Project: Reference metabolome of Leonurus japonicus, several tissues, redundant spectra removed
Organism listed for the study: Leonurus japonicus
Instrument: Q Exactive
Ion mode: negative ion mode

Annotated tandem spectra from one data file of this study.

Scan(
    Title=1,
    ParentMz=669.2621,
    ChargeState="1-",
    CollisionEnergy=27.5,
    ions=[(59.0139,35,"C2H3O2-"),(71.0139,28,"C3H3O2-"),(73.0295,7,"C3H5O2-"),(85.0296,12,"C4H5O2-"),(89.0245,15,"C3H5O3-"),(101.0245,23,"C4H5O3-"),(113.0246,12,"C5H5O3-"),(119.0351,6,"C4H7O4-"),(133.0298,5,"C8H5O2-"),(161.0248,12,"C9H5O3-"),(161.0453,4,"C6H9O5-"),(179.0561,5,"C6H11O6-"),(345.1555,100,"C16H25O8-"),(507.2085,22,"C22H35O13-")]
)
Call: C28H45O18-; most likely C28H46O18 as [M-H]-. No structure assigned.

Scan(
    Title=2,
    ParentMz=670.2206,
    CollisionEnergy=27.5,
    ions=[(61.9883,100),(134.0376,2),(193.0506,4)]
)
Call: No confident match or formula.

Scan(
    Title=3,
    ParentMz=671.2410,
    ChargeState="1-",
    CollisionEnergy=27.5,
    ions=[(59.0138,78,"C2H3O2-"),(71.0139,55,"C3H3O2-"),(73.0296,7,"C3H5O2-"),(85.0296,8,"C4H5O2-"),(89.0245,64,"C3H5O3-"),(101.0245,34,"C4H5O3-"),(113.0246,19,"C5H5O3-"),(119.0350,11,"C4H7O4-"),(145.0620,11),(161.0459,13,"C6H9O5-"),(179.0562,100,"C6H11O6-"),(221.0668,21,"C8H13O7-"),(341.1094,13,"C12H21O11-"),(671.2411,19,"C27H43O19- (precursor)")]
)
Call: Ion formula probably C27H43O19-.

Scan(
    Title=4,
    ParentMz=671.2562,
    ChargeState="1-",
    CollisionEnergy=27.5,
    ions=[(59.0138,4,"C2H3O2-"),(71.0138,4),(85.0296,4),(101.0248,4),(133.0297,27,"C8H5O2-"),(135.0455,7,"C8H7O2-"),(161.0246,100,"C9H5O3-"),(179.0351,4),(347.1704,7),(465.2161,2),(491.1925,22,"C25H31O10-"),(509.2031,57,"C25H33O11-"),(510.2074,4),(555.2125,5)]
)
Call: C31H43O16-; most likely C31H44O16 as [M-H]-. No structure assigned.

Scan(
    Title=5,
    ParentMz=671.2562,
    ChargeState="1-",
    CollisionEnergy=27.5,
    ions=[(59.0139,5,"C2H3O2-"),(71.0139,5,"C3H3O2-"),(85.0295,3),(101.0244,4,"C4H5O3-"),(133.0297,31,"C8H5O2-"),(135.0455,6,"C8H7O2-"),(161.0246,100,"C9H5O3-"),(179.0353,4,"C9H7O4-"),(347.1707,7,"C16H27O8-"),(491.1927,21,"C25H31O10-"),(509.2031,62,"C25H33O11-"),(510.2063,3),(555.2072,3),(671.2576,2,"C31H43O16- (precursor)")]
)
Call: C31H43O16-; most likely C31H44O16 as [M-H]-. No structure assigned.

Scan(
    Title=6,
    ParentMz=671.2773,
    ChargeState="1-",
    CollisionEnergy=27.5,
    ions=[(59.0139,44,"C2H3O2-"),(71.0139,37,"C3H3O2-"),(73.0295,10,"C3H5O2-"),(85.0296,17,"C4H5O2-"),(89.0245,21,"C3H5O3-"),(101.0245,32,"C4H5O3-"),(113.0246,17,"C5H5O3-"),(119.0351,7,"C4H7O4-"),(179.0564,13,"C6H11O6-"),(329.1607,9,"C16H25O7-"),(341.1090,59,"C12H21O11-"),(347.1713,100,"C16H27O8-"),(509.2247,11,"C22H37O13-"),(671.2821,11,"C28H47O18- (precursor)")]
)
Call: Composition C28H47O18-; not identified further.

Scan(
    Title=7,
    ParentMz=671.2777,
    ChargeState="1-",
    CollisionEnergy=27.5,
    ions=[(59.0138,22,"C2H3O2-"),(71.0138,21,"C3H3O2-"),(73.0295,8,"C3H5O2-"),(83.0139,6,"C4H3O2-"),(85.0296,12,"C4H5O2-"),(89.0245,7,"C3H5O3-"),(99.0088,3),(101.0245,23,"C4H5O3-"),(113.0245,9,"C5H5O3-"),(161.0453,3),(179.0566,3),(347.1711,100,"C16H27O8-"),(348.1743,5),(509.2241,21,"C22H37O13-")]
)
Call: C28H47O18-; most likely C28H48O18 as [M-H]-. No structure assigned.

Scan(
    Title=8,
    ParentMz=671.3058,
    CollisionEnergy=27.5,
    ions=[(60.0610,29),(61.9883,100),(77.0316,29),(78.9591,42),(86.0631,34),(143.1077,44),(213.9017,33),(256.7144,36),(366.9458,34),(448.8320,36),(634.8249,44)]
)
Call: No annotation.

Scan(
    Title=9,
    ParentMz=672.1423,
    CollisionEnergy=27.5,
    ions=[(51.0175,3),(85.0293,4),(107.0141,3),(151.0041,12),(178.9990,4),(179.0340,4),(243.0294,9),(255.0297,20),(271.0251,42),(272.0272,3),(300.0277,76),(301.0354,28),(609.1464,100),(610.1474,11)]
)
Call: No annotation.

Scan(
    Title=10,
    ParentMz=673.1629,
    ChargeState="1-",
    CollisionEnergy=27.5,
    ions=[(59.0137,3),(71.0138,14,"C3H3O2-"),(85.0301,3),(89.0245,2),(106.0060,3),(115.0036,9,"C4H3O4-"),(121.0296,25,"C7H5O2-"),(123.0085,3),(138.0326,3),(153.0558,25,"C8H9O3-"),(182.0229,4),(197.0457,100,"C9H9O5-"),(198.0489,3),(313.0575,5,"C13H13O9-")]
)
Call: C28H33O19-; most likely C28H34O19 as [M-H]-. No structure assigned.

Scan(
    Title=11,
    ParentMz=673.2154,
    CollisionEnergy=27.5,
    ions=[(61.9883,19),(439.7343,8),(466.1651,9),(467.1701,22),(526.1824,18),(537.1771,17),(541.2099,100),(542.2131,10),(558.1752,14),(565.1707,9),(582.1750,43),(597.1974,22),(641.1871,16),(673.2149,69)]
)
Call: Unknown.

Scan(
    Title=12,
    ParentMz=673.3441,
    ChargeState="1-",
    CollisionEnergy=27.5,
    ions=[(59.0138,8,"C2H3O2-"),(71.0139,5,"C3H3O2-"),(101.0246,4),(165.1286,10,"C11H17O-"),(183.1391,100,"C11H19O2-"),(184.1427,3),(209.1182,6,"C12H17O3-"),(211.1340,8,"C12H19O3-"),(227.1295,8,"C12H19O4-"),(253.0928,3),(463.2211,7),(629.3577,6),(655.3337,4),(673.3446,73,"C33H53O14- (precursor)")]
)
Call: Composition C33H53O14-; not identified further.
